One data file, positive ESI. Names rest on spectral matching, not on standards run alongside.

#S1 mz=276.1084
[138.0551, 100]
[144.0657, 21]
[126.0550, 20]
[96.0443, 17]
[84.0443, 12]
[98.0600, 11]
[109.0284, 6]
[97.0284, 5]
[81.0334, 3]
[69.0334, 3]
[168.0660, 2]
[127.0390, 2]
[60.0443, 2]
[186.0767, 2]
Ion formula C11H18NO7+; adduct and structure open. RT = 1.8 min.
Peak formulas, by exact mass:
  84.0443 C4H6NO+ loss of C7H12O6
  96.0443 C5H6NO+ loss of C6H12O6
  97.0284 C5H5O2+ loss of C6H13NO5
  98.0600 C5H8NO+ loss of C6H10O6
  109.0284 C6H5O2+ loss of C5H13NO5
  126.0550 C6H8NO2+ loss of C5H10O5
  138.0551 C7H8NO2+ loss of C4H10O5
  144.0657 C6H10NO3+ loss of C5H8O4

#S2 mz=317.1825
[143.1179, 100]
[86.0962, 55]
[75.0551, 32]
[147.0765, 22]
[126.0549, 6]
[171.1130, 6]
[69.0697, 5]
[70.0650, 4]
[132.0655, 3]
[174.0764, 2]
Likely formula C13H24N4O5 ([M+H]+, ion C13H25N4O5+). Likely class: Polypeptides. RT = 1.8 min.
Peak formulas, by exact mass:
  69.0697 C5H9+
  70.0650 C4H8N+
  75.0551 C2H7N2O+
  86.0962 C5H12N+
  126.0549 C6H8NO2+ loss of C7H17N3O3
  143.1179 C7H15N2O+ loss of C6H10N2O4
  147.0765 C5H11N2O3+ loss of C8H14N2O2
  171.1130 C8H15N2O2+ loss of C5H10N2O3

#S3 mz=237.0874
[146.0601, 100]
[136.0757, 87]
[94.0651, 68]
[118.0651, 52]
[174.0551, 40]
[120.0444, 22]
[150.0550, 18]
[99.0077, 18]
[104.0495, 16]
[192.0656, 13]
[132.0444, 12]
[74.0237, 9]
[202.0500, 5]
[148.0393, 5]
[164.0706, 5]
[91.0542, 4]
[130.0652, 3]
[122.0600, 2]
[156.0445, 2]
Level 2: Formylkynurenine | C11H12N2O4 | [M+H]+ | NC(CC(=O)c1ccccc1NC=O)C(=O)O. RT = 1.8 min.
Peak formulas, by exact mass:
  74.0237 C2H4NO2+ loss of C9H9NO2
  91.0542 C7H7+ loss of C4H6N2O4
  94.0651 C6H8N+ loss of C5H5NO4
  99.0077 C4H3O3+ loss of C7H10N2O
  104.0495 C7H6N+ loss of C4H7NO4
  118.0651 C8H8N+ loss of C3H5NO4
  120.0444 C7H6NO+ loss of C4H7NO3
  122.0600 C7H8NO+ loss of C4H5NO3
  130.0652 C9H8N+ loss of C2H5NO4
  132.0444 C8H6NO+ loss of C3H7NO3
  136.0757 C8H10NO+ loss of C3H3NO3
  146.0601 C9H8NO+ loss of C2H5NO3
  148.0393 C8H6NO2+ loss of C3H7NO2
  150.0550 C8H8NO2+ loss of C3H5NO2
  156.0445 C10H6NO+ loss of CH7NO3
  164.0706 C9H10NO2+ loss of C2H3NO2
  174.0551 C10H8NO2+ loss of CH5NO2
  192.0656 C10H10NO3+ loss of CH3NO
  202.0500 C11H8NO3+ loss of H2O + NH3

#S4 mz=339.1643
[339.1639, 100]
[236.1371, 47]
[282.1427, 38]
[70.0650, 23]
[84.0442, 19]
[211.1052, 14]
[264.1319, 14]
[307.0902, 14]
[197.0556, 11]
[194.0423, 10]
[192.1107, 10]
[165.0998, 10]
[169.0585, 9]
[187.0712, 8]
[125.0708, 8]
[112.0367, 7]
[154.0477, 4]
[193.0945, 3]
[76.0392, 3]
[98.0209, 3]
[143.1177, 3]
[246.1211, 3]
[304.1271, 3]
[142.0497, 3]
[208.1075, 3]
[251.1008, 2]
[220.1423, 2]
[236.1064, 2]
Likely formula C13H24N4O5 ([M+Na]+, ion C13H24N4NaO5+). RT = 1.8 min.
Peak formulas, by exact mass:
  70.0650 C4H8N+
  76.0392 C2H6NO2+
  84.0442 C4H6NO+
  98.0209 C2H5NNaO2+
  112.0367 C3H7NNaO2+
  125.0708 C6H9N2O+
  142.0497 C6H8NO3+ loss of C7H16N3NaO2
  143.1177 C7H15N2O+ loss of C6H9N2NaO4
  154.0477 C5H9NNaO3+ loss of C8H15N3O2
  165.0998 C7H14N2NaO+ loss of C6H10N2O4
  169.0585 C5H10N2NaO3+ loss of C8H14N2O2
  187.0712 C7H11N2O4+ loss of C6H13N2NaO
  192.1107 C8H15N3NaO+ loss of C5H9NO4
  193.0945 C8H14N2NaO2+ loss of C5H10N2O3
  194.0423 C7H9NNaO4+ loss of C6H15N3O
  197.0556 C8H9N2O4+ loss of C5H15N2NaO
  208.1075 C10H14N3O2+ loss of C3H10NNaO3
  211.1052 C8H16N2NaO3+ loss of C5H8N2O2
  220.1423 C10H19N3NaO+ loss of C3H5NO4
  236.1371 C10H19N3NaO2+ loss of C3H5NO3
  246.1211 C11H17N3NaO2+ loss of C2H7NO3
  251.1008 C10H16N2NaO4+ loss of C3H8N2O
  264.1319 C11H19N3NaO3+ loss of C2H5NO2
  282.1427 C11H21N3NaO4+ loss of C2H3NO
  339.1639 C13H24N4NaO5+ (precursor)

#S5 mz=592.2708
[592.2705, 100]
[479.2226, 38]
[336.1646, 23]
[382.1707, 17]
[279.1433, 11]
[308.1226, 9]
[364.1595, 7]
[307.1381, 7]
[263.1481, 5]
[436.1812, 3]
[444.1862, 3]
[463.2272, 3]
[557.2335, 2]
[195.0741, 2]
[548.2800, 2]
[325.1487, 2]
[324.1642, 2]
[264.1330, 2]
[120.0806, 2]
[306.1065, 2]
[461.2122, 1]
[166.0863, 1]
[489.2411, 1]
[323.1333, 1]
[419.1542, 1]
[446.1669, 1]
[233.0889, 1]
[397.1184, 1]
Likely formula C24H39N7O9 ([M+Na]+, ion C24H39N7NaO9+). Likely class: Polypeptides. This ion alone may not settle the call. RT = 1.8 min.
Peak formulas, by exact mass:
  120.0806 C8H10N+
  195.0741 C7H12N2NaO3+
  263.1481 C11H20N4NaO2+
  324.1642 C12H23N5NaO4+
  382.1707 C14H25N5NaO6+
  436.1812 C17H27N5NaO7+ loss of C7H12N2O2
  444.1862 C19H27N5NaO6+ loss of C5H12N2O3
  463.2272 C19H32N6NaO6+ loss of C5H7NO3
  479.2226 C19H32N6NaO7+ loss of C5H7NO2
  548.2800 C23H39N7NaO7+ loss of CO2
  592.2705 C24H39N7NaO9+ (precursor)

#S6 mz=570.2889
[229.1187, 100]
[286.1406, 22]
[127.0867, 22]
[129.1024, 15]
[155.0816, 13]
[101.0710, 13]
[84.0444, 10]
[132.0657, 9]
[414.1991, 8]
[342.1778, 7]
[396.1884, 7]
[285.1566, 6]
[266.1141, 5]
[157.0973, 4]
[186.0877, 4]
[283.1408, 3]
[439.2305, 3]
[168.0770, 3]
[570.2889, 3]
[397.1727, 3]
Likely formula C24H39N7O9 ([M+H]+, ion C24H40N7O9+). RT = 1.8 min.
Peak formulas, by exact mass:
  84.0444 C4H6NO+
  101.0710 C4H9N2O+
  127.0867 C6H11N2O+
  129.1024 C6H13N2O+
  132.0657 C5H10NO3+
  155.0816 C7H11N2O2+
  157.0973 C7H13N2O2+
  229.1187 C10H17N2O4+
  285.1566 C12H21N4O4+
  342.1778 C14H24N5O5+
  396.1884 C17H26N5O6+ loss of C7H14N2O3
  414.1991 C17H28N5O7+ loss of C7H12N2O2
  570.2889 C24H40N7O9+ (precursor)

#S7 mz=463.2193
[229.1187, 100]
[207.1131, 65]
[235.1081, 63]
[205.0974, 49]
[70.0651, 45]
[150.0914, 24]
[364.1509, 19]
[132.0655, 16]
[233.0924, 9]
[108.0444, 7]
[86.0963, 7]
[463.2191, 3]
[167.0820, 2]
Ion formula C22H31N4O7+; adduct and structure open. RT = 1.8 min.
Peak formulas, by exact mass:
  70.0651 C4H8N+
  86.0963 C5H12N+
  108.0444 C6H6NO+
  132.0655 C5H10NO3+
  150.0914 C9H12NO+
  205.0974 C11H13N2O2+
  207.1131 C11H15N2O2+
  229.1187 C10H17N2O4+
  233.0924 C12H13N2O3+
  235.1081 C12H15N2O3+
  364.1509 C17H22N3O6+ loss of C5H9NO
  463.2191 C22H31N4O7+ (precursor)

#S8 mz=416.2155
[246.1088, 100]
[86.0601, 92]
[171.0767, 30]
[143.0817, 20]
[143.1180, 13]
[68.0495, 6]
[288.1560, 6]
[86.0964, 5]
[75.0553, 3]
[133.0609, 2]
Likely formula C17H29N5O7 ([M+H]+, ion C17H30N5O7+). RT = 1.8 min.
Peak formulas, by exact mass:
  68.0495 C4H6N+
  86.0601 C4H8NO+
  86.0964 C5H12N+
  143.0817 C6H11N2O2+
  143.1180 C7H15N2O+
  171.0767 C7H11N2O3+
  246.1088 C9H16N3O5+ loss of C8H14N2O2
  288.1560 C12H22N3O5+ loss of C5H8N2O2

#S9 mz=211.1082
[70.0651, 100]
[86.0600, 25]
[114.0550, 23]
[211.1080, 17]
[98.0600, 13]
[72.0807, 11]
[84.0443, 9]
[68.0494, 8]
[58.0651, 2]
Ion formula C10H15N2O3+; adduct and structure open. RT = 1.8 min.
Peak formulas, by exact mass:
  68.0494 C4H6N+ loss of C6H9NO3
  70.0651 C4H8N+ loss of C6H7NO3
  72.0807 C4H10N+ loss of C6H5NO3
  84.0443 C4H6NO+ loss of C6H9NO2
  86.0600 C4H8NO+ loss of C6H7NO2
  98.0600 C5H8NO+ loss of C5H7NO2
  114.0550 C5H8NO2+ loss of C5H7NO
  211.1080 C10H15N2O3+ (precursor)

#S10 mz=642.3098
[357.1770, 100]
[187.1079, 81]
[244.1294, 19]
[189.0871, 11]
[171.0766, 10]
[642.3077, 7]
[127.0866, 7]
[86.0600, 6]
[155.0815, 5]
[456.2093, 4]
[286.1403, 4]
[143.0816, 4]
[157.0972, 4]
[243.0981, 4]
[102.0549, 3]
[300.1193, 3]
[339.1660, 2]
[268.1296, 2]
Likely formula C27H43N7O11 ([M+H]+, ion C27H44N7O11+). RT = 1.8 min.
Peak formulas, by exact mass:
  86.0600 C4H8NO+
  127.0866 C6H11N2O+
  155.0815 C7H11N2O2+
  171.0766 C7H11N2O3+
  187.1079 C8H15N2O3+
  189.0871 C7H13N2O4+
  244.1294 C10H18N3O4+
  642.3077 C27H44N7O11+ (precursor)

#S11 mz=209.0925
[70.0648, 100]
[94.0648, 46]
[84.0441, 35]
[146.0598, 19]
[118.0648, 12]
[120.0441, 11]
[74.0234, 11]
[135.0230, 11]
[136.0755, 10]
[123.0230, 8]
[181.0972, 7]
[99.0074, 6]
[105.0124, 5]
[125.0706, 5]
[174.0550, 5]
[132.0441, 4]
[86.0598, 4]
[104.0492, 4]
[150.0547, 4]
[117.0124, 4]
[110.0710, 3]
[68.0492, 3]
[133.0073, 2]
Ion formula C10H13N2O3+; adduct and structure open. RT = 1.8 min.
Peak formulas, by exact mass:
  70.0648 C4H8N+ loss of C6H5NO3
  74.0234 C2H4NO2+ loss of C8H9NO
  84.0441 C4H6NO+ loss of C6H7NO2
  86.0598 C4H8NO+ loss of C6H5NO2
  94.0648 C6H8N+ loss of C4H5NO3
  99.0074 C4H3O3+ loss of C6H10N2
  118.0648 C8H8N+ loss of C2H5NO3
  120.0441 C7H6NO+ loss of C3H7NO2
  125.0706 C6H9N2O+ loss of C4H4O2
  132.0441 C8H6NO+ loss of C2H7NO2
  136.0755 C8H10NO+ loss of C2H3NO2
  146.0598 C9H8NO+ loss of CH5NO2
  174.0550 C10H8NO2+ loss of H2O + NH3
  181.0972 C9H13N2O2+ loss of CO

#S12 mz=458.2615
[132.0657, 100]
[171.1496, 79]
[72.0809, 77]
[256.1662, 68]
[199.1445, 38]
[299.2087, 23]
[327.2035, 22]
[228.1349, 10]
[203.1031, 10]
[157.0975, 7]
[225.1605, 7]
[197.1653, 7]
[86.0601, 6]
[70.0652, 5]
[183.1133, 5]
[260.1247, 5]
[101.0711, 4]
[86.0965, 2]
Likely formula C20H35N5O7 ([M+H]+, ion C20H36N5O7+). Likely class: Carboxylic acids and derivatives. RT = 1.8 min.
Peak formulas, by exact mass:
  70.0652 C4H8N+
  72.0809 C4H10N+
  86.0601 C4H8NO+
  101.0711 C4H9N2O+
  132.0657 C5H10NO3+
  157.0975 C7H13N2O2+
  171.1496 C9H19N2O+
  183.1133 C9H15N2O2+
  197.1653 C11H21N2O+
  199.1445 C10H19N2O2+
  203.1031 C8H15N2O4+
  225.1605 C12H21N2O2+
  228.1349 C10H18N3O3+
  256.1662 C12H22N3O3+
  260.1247 C10H18N3O5+ loss of C10H18N2O2
  299.2087 C14H27N4O3+ loss of C6H9NO4
  327.2035 C15H27N4O4+ loss of C5H9NO3

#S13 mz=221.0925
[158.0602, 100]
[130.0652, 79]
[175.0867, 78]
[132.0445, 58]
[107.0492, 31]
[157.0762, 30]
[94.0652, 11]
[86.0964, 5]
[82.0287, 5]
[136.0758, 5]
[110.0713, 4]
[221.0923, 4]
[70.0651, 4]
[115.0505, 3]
Likely formula C11H12N2O3 ([M+H]+, ion C11H13N2O3+). RT = 1.8 min.
Peak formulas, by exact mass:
  82.0287 C4H4NO+ loss of C7H9NO2
  94.0652 C6H8N+ loss of C5H5NO3
  107.0492 C7H7O+ loss of C4H6N2O2
  130.0652 C9H8N+ loss of C2H5NO3
  132.0445 C8H6NO+ loss of C3H7NO2
  136.0758 C8H10NO+ loss of C3H3NO2
  157.0762 C10H9N2+ loss of CH2O2 + H2O
  158.0602 C10H8NO+ loss of CH5NO2
  175.0867 C10H11N2O+ loss of CH2O2
  221.0923 C11H13N2O3+ (precursor)
Candidates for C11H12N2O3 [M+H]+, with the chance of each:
  Oxindolylalanine, NC(CC1C(=O)Nc2ccccc21)C(=O)O (0.29)
  O=C(O)C1CC2c3ccccc3NOC2N1 (0.07)
  O=C(O)C1CC2(O)c3ccccc3NC2N1 (0.04)
  O=C(O)C1NC2Nc3ccccc3C2C1O (0.04)
  other (0.56)

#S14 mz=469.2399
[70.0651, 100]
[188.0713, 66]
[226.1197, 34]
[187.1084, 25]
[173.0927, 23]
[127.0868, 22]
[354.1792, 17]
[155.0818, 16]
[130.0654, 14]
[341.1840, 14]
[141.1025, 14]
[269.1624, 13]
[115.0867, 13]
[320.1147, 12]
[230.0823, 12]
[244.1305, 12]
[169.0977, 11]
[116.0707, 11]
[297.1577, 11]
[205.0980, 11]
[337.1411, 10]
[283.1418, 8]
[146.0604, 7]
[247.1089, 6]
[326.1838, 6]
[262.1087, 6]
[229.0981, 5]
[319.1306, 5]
Likely formula C20H32N6O7 ([M+H]+, ion C20H33N6O7+). RT = 1.9 min.
Peak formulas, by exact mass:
  70.0651 C4H8N+
  115.0867 C5H11N2O+
  116.0707 C5H10NO2+
  127.0868 C6H11N2O+
  130.0654 C9H8N+
  141.1025 C7H13N2O+
  146.0604 C9H8NO+
  155.0818 C7H11N2O2+
  169.0977 C8H13N2O2+
  173.0927 C7H13N2O3+
  187.1084 C8H15N2O3+
  188.0713 C11H10NO2+
  205.0980 C11H13N2O2+
  229.0981 C13H13N2O2+
  230.0823 C13H12NO3+
  269.1624 C14H23NO4+•
  297.1577 C15H23NO5+•
  337.1411 C17H17N6O2+ loss of C3H16O5

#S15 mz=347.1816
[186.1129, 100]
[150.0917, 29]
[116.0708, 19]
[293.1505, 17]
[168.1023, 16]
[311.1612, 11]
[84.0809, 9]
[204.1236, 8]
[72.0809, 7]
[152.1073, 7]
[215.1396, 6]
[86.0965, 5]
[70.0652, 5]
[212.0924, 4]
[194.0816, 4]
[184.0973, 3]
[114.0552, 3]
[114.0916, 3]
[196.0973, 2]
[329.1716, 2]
Likely formula C15H26N2O7 ([M+H]+, ion C15H27N2O7+). Likely class: Carboxylic acids and derivatives. RT = 1.9 min.
Peak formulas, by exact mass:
  70.0652 C4H8N+
  72.0809 C4H10N+
  84.0809 C5H10N+
  86.0965 C5H12N+
  116.0708 C5H10NO2+
  150.0917 C9H12NO+ loss of C6H15NO6
  152.1073 C9H14NO+ loss of C6H13NO6
  168.1023 C9H14NO2+ loss of C6H13NO5
  186.1129 C9H16NO3+ loss of C6H11NO4
  204.1236 C9H18NO4+ loss of C6H9NO3
  212.0924 C10H14NO4+ loss of C5H13NO3
  215.1396 C10H19N2O3+ loss of C5H8O4
  293.1505 C15H21N2O4+ loss of 3 H2O
  311.1612 C15H23N2O5+ loss of 2 H2O

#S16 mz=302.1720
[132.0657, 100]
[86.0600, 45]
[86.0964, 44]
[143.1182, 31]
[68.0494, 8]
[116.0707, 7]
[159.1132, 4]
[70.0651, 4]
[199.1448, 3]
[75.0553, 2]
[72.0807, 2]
Likely formula C13H23N3O5 ([M+H]+, ion C13H24N3O5+). RT = 1.9 min.
Peak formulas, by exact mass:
  68.0494 C4H6N+
  86.0600 C4H8NO+
  86.0964 C5H12N+
  116.0707 C5H10NO2+ loss of C8H14N2O3
  132.0657 C5H10NO3+ loss of C8H14N2O2
  143.1182 C7H15N2O+ loss of C6H9NO4
Candidates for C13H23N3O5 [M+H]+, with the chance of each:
  CC(C)CC(NC(=O)CN)C(=O)N1CC(O)CC1C(=O)O (0.27)
  CCC(C)C(NC(=O)CN)C(=O)N1CC(O)CC1C(=O)O (in silico) (0.06)
  other (0.67)

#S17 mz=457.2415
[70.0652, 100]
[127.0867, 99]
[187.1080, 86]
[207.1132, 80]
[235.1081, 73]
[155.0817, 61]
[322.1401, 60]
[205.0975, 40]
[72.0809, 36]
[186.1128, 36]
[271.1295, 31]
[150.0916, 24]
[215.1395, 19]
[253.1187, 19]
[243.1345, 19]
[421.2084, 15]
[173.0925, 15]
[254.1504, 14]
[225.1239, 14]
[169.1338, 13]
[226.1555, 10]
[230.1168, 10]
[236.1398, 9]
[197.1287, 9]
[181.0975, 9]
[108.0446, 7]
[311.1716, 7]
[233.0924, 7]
Ion formula C19H33N6O7+; adduct and structure open. This ion alone may not settle the call. RT = 1.9 min.
Peak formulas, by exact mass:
  70.0652 C4H8N+
  72.0809 C4H10N+
  108.0446 C6H6NO+
  127.0867 C6H11N2O+
  150.0916 C9H12NO+
  155.0817 C7H11N2O2+
  169.1338 C9H17N2O+
  173.0925 C7H13N2O3+
  181.0975 C9H13N2O2+
  186.1128 C9H16NO3+
  187.1080 C8H15N2O3+
  197.1287 C10H17N2O2+
  205.0975 C11H13N2O2+
  207.1132 C11H15N2O2+
  215.1395 C10H19N2O3+
  225.1239 C11H17N2O3+
  226.1555 C11H20N3O2+
  230.1168 C14H16NO2+
  233.0924 C12H13N2O3+
  235.1081 C12H15N2O3+
  236.1398 C12H18N3O2+
  253.1187 C12H17N2O4+
  254.1504 C12H20N3O3+
  271.1295 C12H19N2O5+ loss of C7H14N4O2
  311.1716 C14H23N4O4+ loss of C5H10N2O3
  322.1401 C15H20N3O5+ loss of C4H13N3O2

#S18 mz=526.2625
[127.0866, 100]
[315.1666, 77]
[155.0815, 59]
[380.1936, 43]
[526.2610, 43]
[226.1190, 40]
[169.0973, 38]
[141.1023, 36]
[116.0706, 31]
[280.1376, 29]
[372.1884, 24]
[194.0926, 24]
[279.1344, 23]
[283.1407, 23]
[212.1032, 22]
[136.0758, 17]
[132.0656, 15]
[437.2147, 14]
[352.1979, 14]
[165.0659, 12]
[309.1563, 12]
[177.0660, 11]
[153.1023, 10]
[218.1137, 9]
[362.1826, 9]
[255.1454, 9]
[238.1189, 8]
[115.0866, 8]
Likely formula C22H35N7O8 ([M+H]+, ion C22H36N7O8+). Likely class: Polypeptides. RT = 1.9 min.
Peak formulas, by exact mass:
  115.0866 C5H11N2O+
  116.0706 C5H10NO2+
  127.0866 C6H11N2O+
  132.0656 C5H10NO3+
  136.0758 C8H10NO+
  141.1023 C7H13N2O+
  153.1023 C8H13N2O+
  155.0815 C7H11N2O2+
  165.0659 C8H9N2O2+
  169.0973 C8H13N2O2+
  177.0660 C9H9N2O2+
  194.0926 C9H12N3O2+
  212.1032 C9H14N3O3+
  218.1137 C8H16N3O4+
  226.1190 C10H16N3O3+
  238.1189 C11H16N3O3+
  255.1454 C11H19N4O3+
  283.1407 C12H19N4O4+
  309.1563 C14H21N4O4+
  315.1666 C13H23N4O5+
  362.1826 C17H24N5O4+ loss of C5H12N2O4
  372.1884 C15H26N5O6+ loss of C7H10N2O2
  380.1936 C17H26N5O5+ loss of C5H10N2O3
  437.2147 C19H29N6O6+ loss of C3H7NO2
  526.2610 C22H36N7O8+ (precursor)

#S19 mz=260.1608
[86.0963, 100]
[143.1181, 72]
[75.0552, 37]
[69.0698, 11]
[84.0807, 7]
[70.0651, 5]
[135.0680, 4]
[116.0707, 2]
Likely formula C11H21N3O4 ([M+H]+, ion C11H22N3O4+). RT = 1.9 min.
Peak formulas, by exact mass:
  69.0698 C5H9+ loss of C6H13N3O4
  70.0651 C4H8N+ loss of C7H14N2O4
  75.0552 C2H7N2O+ loss of C9H15NO3
  84.0807 C5H10N+ loss of C6H12N2O4
  86.0963 C5H12N+ loss of C6H10N2O4
  143.1181 C7H15N2O+ loss of C4H7NO3
Candidates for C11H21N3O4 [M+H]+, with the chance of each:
  Gly-Ile-Ala, CCC(C)C(NC(=O)CN)C(=O)NC(C)C(=O)O (0.22)
  Gly-Leu-Ala, CC(C)CC(NC(=O)CN)C(=O)NC(C)C(=O)O (0.06)
  Gly-Ala-Ile, CCC(C)C(NC(=O)C(C)NC(=O)CN)C(=O)O (0.05)
  other (0.67)

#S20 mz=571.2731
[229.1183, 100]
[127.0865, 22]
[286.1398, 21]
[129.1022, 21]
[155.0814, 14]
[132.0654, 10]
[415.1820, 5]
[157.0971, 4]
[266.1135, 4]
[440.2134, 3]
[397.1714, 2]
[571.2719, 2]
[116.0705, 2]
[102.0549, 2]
Likely formula C24H38N6O10 ([M+H]+, ion C24H39N6O10+). RT = 1.9 min.
Peak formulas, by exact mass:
  127.0865 C6H11N2O+
  129.1022 C6H13N2O+
  132.0654 C5H10NO3+
  155.0814 C7H11N2O2+
  157.0971 C7H13N2O2+
  229.1183 C10H17N2O4+
  286.1398 C12H20N3O5+
  415.1820 C17H27N4O8+ loss of C7H12N2O2
  571.2719 C24H39N6O10+ (precursor)

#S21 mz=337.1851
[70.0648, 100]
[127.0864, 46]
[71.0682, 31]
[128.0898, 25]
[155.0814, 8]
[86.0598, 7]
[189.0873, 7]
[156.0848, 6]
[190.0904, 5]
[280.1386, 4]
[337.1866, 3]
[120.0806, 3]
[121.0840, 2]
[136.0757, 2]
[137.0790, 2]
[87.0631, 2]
Likely formula C14H26N4O4 ([M+Na]+, ion C14H26N4NaO4+). This ion alone may not settle the call. RT = 1.9 min.
Peak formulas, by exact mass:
  70.0648 C4H8N+
  86.0598 C4H8NO+
  127.0864 C6H11N2O+
  155.0814 C7H11N2O2+ loss of C7H15N2NaO2
  189.0873 C7H13N2O4+ loss of C7H13N2Na
  337.1866 C14H26N4NaO4+ (precursor)

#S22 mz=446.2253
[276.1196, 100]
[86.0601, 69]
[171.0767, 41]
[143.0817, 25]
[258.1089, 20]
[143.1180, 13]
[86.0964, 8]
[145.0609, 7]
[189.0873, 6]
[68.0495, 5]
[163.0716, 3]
Likely formula C18H31N5O8 ([M+H]+, ion C18H32N5O8+). RT = 1.9 min.
Peak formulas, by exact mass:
  68.0495 C4H6N+
  86.0601 C4H8NO+
  86.0964 C5H12N+
  143.0817 C6H11N2O2+
  143.1180 C7H15N2O+
  145.0609 C5H9N2O3+
  171.0767 C7H11N2O3+
  189.0873 C7H13N2O4+
  258.1089 C10H16N3O5+ loss of C8H16N2O3
  276.1196 C10H18N3O6+ loss of C8H14N2O2
Candidates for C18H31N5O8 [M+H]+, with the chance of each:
  CC(C)CC(NC(=O)CN)C(=O)N1CC(O)CC1C(=O)NCC(=O)NC(CO)C(=O)O (in silico) (0.07)
  CCC(C)C(NC(=O)CN)C(=O)N1CC(O)CC1C(=O)NCC(=O)NC(CO)C(=O)O (in silico) (0.04)
  other (0.89)

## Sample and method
Species: Burkholderia
Instrument: Orbitrap ID-X
Study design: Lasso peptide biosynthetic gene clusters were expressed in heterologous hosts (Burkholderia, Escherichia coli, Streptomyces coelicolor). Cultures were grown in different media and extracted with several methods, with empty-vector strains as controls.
Extract: butanol
Medium: 2S4G
Method: Orbitrap ID-X LC-MS/MS
Dataset: Non-targeted LC-MS/MS of culture extract of heterologous lasso peptide production strains
